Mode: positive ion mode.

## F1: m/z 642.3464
115.0865   1244 (C5H11N2O+) / 118.0862   425 (C5H12NO2+) / 143.1179   534 (C7H15N2O+) / 198.1241   1143 (C9H16N3O2+) / 226.1192   2820 (C10H16N3O3+) / 229.1191   424 / 258.1093   440 / 355.1627   1064 / 357.1780   753 / 396.2240   442 / 472.2415   10000 / 473.2442   2289 / 525.2679   1050 / 642.3474   1882 (C28H48N7O10+ precursor)
Result: C28H48N7O10+; most likely C28H47N7O10 as [M+H]+. No structure assigned. Likely class: Polypeptides. (p = 0.97). Retention time: 2.4 min.
Structure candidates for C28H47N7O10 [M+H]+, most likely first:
- CCC(C)C(NC(=O)CN)C(=O)N1CCCC1C(=O)NC(CCC(N)=O)C(=O)NC(CCC(=O)O)C(=O)NC(C(=O)O)C(C)C (in silico) 0.10
- something else 0.90

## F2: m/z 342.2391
86.0958   1306 (C5H12N+) / 183.1484   814 (C10H19N2O+) / 211.1438   1070 (C11H19N2O2+) / 229.1550   10000 (C11H21N2O3+) / 230.1579   823 / 342.2396   2179 (C17H32N3O4+ precursor)
Result: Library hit: diprotin A; C17H31N3O4; [M+H]+; CCC(C)C(N)C(=O)N1CCCC1C(=O)NC(C(=O)O)C(C)CC. Isomers are not excluded. Compound class: Organic acids and derivatives / Carboxylic acids and derivatives. Retention time: 2.5 min.

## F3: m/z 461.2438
110.0713   972 (C5H8N3+) / 157.0971   1339 (C7H13N2O2+) / 178.1347   417 (C10H16N3+) / 205.1012   1543 / 223.1561   521 (C11H19N4O+) / 229.1551   10000 (C11H21N2O3+) / 230.1572   1165 / 233.0963   522 / 251.1505   1050 (C12H19N4O2+)
Result: The ion is C20H37N4O6S+. Likely class: Carboxylic acids and derivatives. (p = 1.00). Retention time: 2.5 min.

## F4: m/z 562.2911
104.0524   1142 (C4H10NS+) / 130.0861   845 (C6H12NO2+) / 175.1087   733 (C7H15N2O3+) / 185.0930   1017 (C8H13N2O3+) / 203.1031   724 (C8H15N2O4+) / 229.1553   10000 (C11H21N2O3+) / 230.1597   1284 / 316.1338   1031 / 360.1967   1398 / 562.2911   419 (C24H44N5O8S+ precursor)
Result: C24H44N5O8S+; most likely C24H43N5O8S as [M+H]+. No structure assigned. (p = 0.91). Retention time: 2.5 min.

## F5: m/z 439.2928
86.0967   4619 (C5H12N+) / 98.0603   416 (C5H8NO+) / 116.0709   2188 (C5H10NO2+) / 183.1495   5815 (C10H19N2O+) / 184.1529   706 / 211.1447   10000 (C11H19N2O2+) / 212.1471   991 / 213.1610   558 (C11H21N2O2+) / 229.1553   3862 (C11H21N2O3+) / 230.1589   459 / 296.2354   453 (C21H30N+) / 324.2292   5645 (C17H30N3O3+) / 325.2324   925 / 326.2085   3821 (C16H28N3O4+) / 327.2128   621 / 439.2929   7720 (C22H39N4O5+ precursor)
Result: C22H39N4O5+; most likely C22H38N4O5 as [M+H]+. No structure assigned. Likely class: Polypeptides. (p = 0.98). Retention time: 2.6 min.
Structure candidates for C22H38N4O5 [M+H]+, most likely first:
- CC(C)CC(N)C(=O)N1CCCC1C(=O)NC(CC(C)C)C(=O)N1CCCC1C(=O)O (in silico) 0.07
- CCC(C)C(N)C(=O)N1CCCC1C(=O)NC(CC(C)C)C(=O)N1CCCC1C(=O)O (in silico) 0.04
- CCC(C)C(NC(=O)C1CCCN1C(=O)C(N)CC(C)C)C(=O)N1CCCC1C(=O)O (in silico) 0.03
- something else 0.86

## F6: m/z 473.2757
120.0799   501 (C8H10N+) / 217.1337   1398 (C13H17N2O+) / 229.1549   10000 (C11H21N2O3+) / 230.1573   1125 / 245.1287   1167 (C14H17N2O2+) / 376.2221   629 (C20H30N3O4+ loss of C5H7NO) / 473.2754   774 (C25H37N4O5+ precursor)
Result: C25H37N4O5+; most likely C25H36N4O5 as [M+H]+. No structure assigned. Likely class: Polypeptides. (p = 1.00). Retention time: 2.7 min.
Structure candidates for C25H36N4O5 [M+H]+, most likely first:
- CCC(C)C(NC(=O)C1CCCN1C(=O)C(Cc1ccccc1)NC(=O)C1CCCN1)C(=O)O (in silico) 0.19
- CC(C)CC(NC(=O)C1CCCN1C(=O)C(Cc1ccccc1)NC(=O)C1CCCN1)C(=O)O (in silico) 0.03
- something else 0.78

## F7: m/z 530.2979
120.0815   695 (C8H10N+) / 127.0869   2756 (C6H11N2O+) / 155.0821   2566 (C7H11N2O2+) / 229.1551   10000 (C11H21N2O3+) / 230.1569   1122 / 302.1512   986 / 376.2241   799 (C20H30N3O4+) / 399.2043   407 / 530.2975   1691 (C27H40N5O6+ precursor)
Result: C27H40N5O6+; most likely C27H39N5O6 as [M+H]+. No structure assigned. Likely class: Polypeptides. (p = 0.99). Retention time: 2.7 min.
Structure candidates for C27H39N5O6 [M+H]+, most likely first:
- CCC(C)C(NC(=O)C1CCCN1C(=O)C(Cc1ccccc1)NC(=O)C1CCCN1C(=O)CN)C(=O)O 0.49
- CC(C)CC(NC(=O)C1CCCN1C(=O)C(Cc1ccccc1)NC(=O)C1CCCN1C(=O)CN)C(=O)O 0.21
- something else 0.30

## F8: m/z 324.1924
121.0759   311 (C7H9N2+) / 123.0921   363 (C7H11N2+) / 136.0990   199 / 137.0704   1552 (C7H9N2O+) / 138.0777   215 / 150.0787   561 (C8H10N2O+•) / 151.0879   833 / 151.1229   1794 (C9H15N2+) / 152.1005   262 / 164.0942   378 / 167.1191   496 / 178.0711   703 / 179.1181   4456 (C10H15N2O+) / 180.1187   284 / 194.1286   290 (C10H16N3O+) / 207.1142   2808 / 208.1161   392 / 278.1885   280 / 324.1931   10000 (C16H26N3O4+ precursor)
Result: C16H26N3O4+; most likely C16H25N3O4 as [M+H]+. No structure assigned. Likely class: Carboxylic acids and derivatives. (p = 0.98). Retention time: 3.0 min.

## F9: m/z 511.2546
130.0639   5054 / 158.0602   685 (C10H8NO+) / 227.1178   9653 (C14H15N2O+) / 228.1217   1164 / 229.1537   2074 (C11H21N2O3+) / 245.1134   855 (C10H17N2O5+) / 255.1132   10000 (C15H15N2O2+) / 256.1182   1440 / 283.1071   5425 (C16H15N2O3+) / 284.1160   522 / 380.1592   1136 (C21H22N3O4+)
Result: C27H35N4O6+; most likely C27H34N4O6 as [M+H]+. No structure assigned. (p = 0.94). Retention time: 3.0 min.

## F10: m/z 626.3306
116.0710   1823 (C5H10NO2+) / 160.0490   895 / 178.0614   6431 (C8H8N3O2+) / 179.0632   623 / 183.1491   4280 (C10H19N2O+) / 184.1505   661 / 188.0465   1356 / 206.0566   5034 (C9H8N3O3+) / 207.0600   577 / 211.1453   5635 (C11H19N2O2+) / 212.1494   640 / 229.1561   954 (C11H21N2O3+) / 273.1352   10000 (C14H17N4O2+) / 274.1383   1716 / 301.1309   4817 / 302.1361   668 / 326.2084   7539 / 327.2111   1659 / 398.1827   6670 (C20H24N5O4+) / 399.1871   1342 / 483.2750   720 / 511.2687   1718 / 512.2712   456 / 623.0336   3230 / 624.0392   502
Result: C31H44N7O7+; most likely C31H43N7O7 as [M+H]+. No structure assigned. Likely class: Carboxylic acids and derivatives. (p = 0.96). Retention time: 3.2 min.

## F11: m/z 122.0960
79.0542   475 (C6H7+ loss of C2H5N) / 103.0508   466 / 105.0696   10000 (C8H9+ loss of NH3) / 106.0752   1225 / 122.0956   5054 (C8H12N+ precursor)
Result: The ion is C8H12N+. Likely class: Benzene and substituted derivatives. (p = 1.00). Retention time: 3.3 min.

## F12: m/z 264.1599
99.0803   787 (C6H11O+ (*C(=O)CCCCC)) / 120.0814   10000 (C8H10N+ phenylalanine immonium) / 121.0892   628 / 166.0575   558 / 166.0863   8418 (C9H12NO2+ (*NC(Cc1ccccc1)C(=O)O)) / 167.0887   1087
Result: Neutral formula C15H21NO3 ([M+H]+); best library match Phe-C6:0, SMILES CCCCCC(=O)NC(Cc1ccccc1)C(=O)O. Retention time: 3.3 min.

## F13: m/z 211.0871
86.0952   59 / 115.0537   119 / 140.0514   148 / 166.0654   117 (C12H8N+ loss of CH3NO) / 167.0611   253 (C11H7N2+ loss of C2H4O) / 168.0668   203 / 169.0761   1353 (C11H9N2+ loss of C2H2O) / 170.0791   201 / 183.0562   56 / 185.0726   164 / 192.0681   202 (C13H8N2+•) / 193.0762   1295 (C13H9N2+ loss of H2O) / 194.0807   173 / 211.0869   10000 (C13H11N2O+ precursor)
Result: Level 2: 1-acetyl beta carboline | C13H10N2O | [M+H]+ | CC(=O)c1nccc2c1[nH]c1ccccc12 Stereochemistry is not determined. Class: Alkaloids and derivatives > Harmala alkaloids. Retention time: 3.4 min.

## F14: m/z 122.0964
103.0530   589 / 105.0698   10000 (C8H9+ loss of NH3) / 122.0947   2778
Result: The ion is C8H12N+. Likely class: Benzene and substituted derivatives. (p = 1.00). Retention time: 4.1 min.

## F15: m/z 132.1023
84.0785   482 / 86.0724   411 / 86.0967   10000 (C5H12N+ loss of CH2O2) / 87.0998   453 / 132.1019   2507 (C6H14NO2+ precursor)
Result: C6H14NO2+; most likely C6H13NO2 as [M+H]+. No structure assigned. Likely class: Carboxylic acids and derivatives. (p = 0.99). Retention time: 4.3 min.
Structure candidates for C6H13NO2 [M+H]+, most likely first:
- Leucine, CC(C)CC(N)C(=O)O 0.30
- Isoleucine, CCC(C)C(N)C(=O)O 0.09
- something else 0.61

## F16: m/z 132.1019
86.0968   10000 (C5H12N+ loss of CH2O2) / 87.0999   2194 / 115.0417   430 / 132.1015   2710 (C6H14NO2+ precursor)
Result: C6H14NO2+; most likely C6H13NO2 as [M+H]+. No structure assigned. Likely class: Carboxylic acids and derivatives. (p = 0.94). Retention time: 5.9 min.
Structure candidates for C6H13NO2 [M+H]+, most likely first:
- Leucine, CC(C)CC(N)C(=O)O 0.34
- something else 0.66

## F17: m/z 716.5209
83.0868   678 / 95.0880   419 / 111.1171   446 (C8H15+) / 308.2974   714 / 339.2930   928 / 575.5032   10000 (C37H67O4+) / 576.5103   4861 (C33H71NO4P+) / 577.5176   1721 (C37H69O4+)
Result: phosphatidylethanolamine; PE 34:2; C39H74NO8P; [M+H]+. Only the total of carbons and double bonds is known. Retention time: 6.4 min.

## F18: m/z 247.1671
80.9348   731 / 92.0534   1038 / 107.0596   846 (C6H7N2+) / 124.0569   1270 / 124.0863   10000 (C6H10N3+) / 125.0872   692 / 165.1137   692 (C8H13N4+ loss of C4H6N2) / 173.1123   1307 / 178.0869   461 / 188.0782   692 / 203.1425   1077 / 206.1483   846 / 214.8715   1423 / 221.1304   961 / 221.1523   1846 / 223.8073   731 / 230.1050   1038
Result: The ion is C12H19N6+. (p = 0.94). Retention time: 6.7 min.

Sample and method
Mass spectrometer: maXis 4G
Run details: run type: blank; method: direct injection, maXis 4G
Project: AMG Bloom Attack untreated supernatant
